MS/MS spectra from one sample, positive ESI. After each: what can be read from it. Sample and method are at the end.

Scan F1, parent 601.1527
(212.092 9) / (246.157 10) / (289.035 9) (C14H9O7+) / (309.036 53) (C15H10NaO6+) / (310.031 12) (C13H10O9+•)
(326.252 10) / (327.141 9) / (332.123 12) (C16H21NaO6+•) / (341.099 10) (C17H18NaO6+) / (382.086 10)
(389.172 10) (C23H26NaO4+) / (392.220 12) / (432.166 9) / (455.095 100) (C21H20NaO10+) / (456.102 17) (C21H21NaO10+•)
(480.226 9) / (511.738 10) / (537.118 10) / (564.209 14) / (584.333 15)
(598.198 9) / (598.341 15)
Which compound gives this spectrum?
Composition C27H30NaO14+; not identified further. Estimated probability 0.95. It comes off at 3.4 min.

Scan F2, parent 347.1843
(186.107 4) / (199.117 6) / (201.090 76) (C13H13O2+) / (202.093 5) / (209.107 4)
(213.091 10) (C14H13O2+) / (215.109 6) / (217.120 4) / (219.101 5) (C13H15O3+) / (227.104 28)
(241.118 4) / (241.158 8) (C17H21O+) / (255.172 4) / (265.161 7) / (269.189 5) (C19H25O+)
(283.170 14) (C19H23O2+) / (305.133 4) / (311.163 5) (C20H23O3+) / (314.193 4) / (329.175 100) (C20H25O4+)
(330.175 30) / (331.180 5)
What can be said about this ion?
Likely formula C20H26O5 ([M+H]+, ion C20H27O5+). Class: Prenol lipids. Estimated probability 0.94. It comes off at 4.8 min.

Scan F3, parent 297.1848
(179.086 8) (C14H11+) / (183.082 7) / (183.117 21) (C14H15+) / (184.086 5) / (194.110 13)
(195.117 65) (C15H15+) / (196.120 25) / (207.115 12) / (209.131 29) / (211.144 13)
(221.133 6) (C17H17+) / (223.146 14) / (236.156 100) (C18H20+•) / (237.162 50) / (238.165 11)
(251.180 62) (C19H23+) / (252.183 6) / (253.195 8) (C19H25+) / (267.138 6) (C18H19O2+) / (282.161 67) (C19H22O2+•)
(283.165 24) / (297.183 37) (C20H25O2+ precursor)
Annotation?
Composition C20H25O2+; not identified further. Estimated probability 0.97. It comes off at 4.9 min.

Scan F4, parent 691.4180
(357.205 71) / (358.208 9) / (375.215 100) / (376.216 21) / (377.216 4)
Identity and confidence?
Composition C40H60NaO8+; not identified further. Estimated probability 0.99. It comes off at 5.6 min.

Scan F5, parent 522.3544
(184.074 100) (C5H15NO4P+) / (185.075 7) / (258.109 4) / (339.288 12) (C21H39O3+) / (504.344 8) (C26H51NO6P+)
(522.356 11) (C26H53NO7P+ precursor)
What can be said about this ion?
Composition C26H53NO7P+; not identified further. Class: Glycerophospholipids. Estimated probability 1.00. It comes off at 6.7 min.

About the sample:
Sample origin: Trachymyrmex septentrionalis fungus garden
Mass spectrometer: maXis
Extract: dichloromethane/methanol
Method: C18 reversed phase, ESI, maXis Q-TOF
Material: fungus garden
Title: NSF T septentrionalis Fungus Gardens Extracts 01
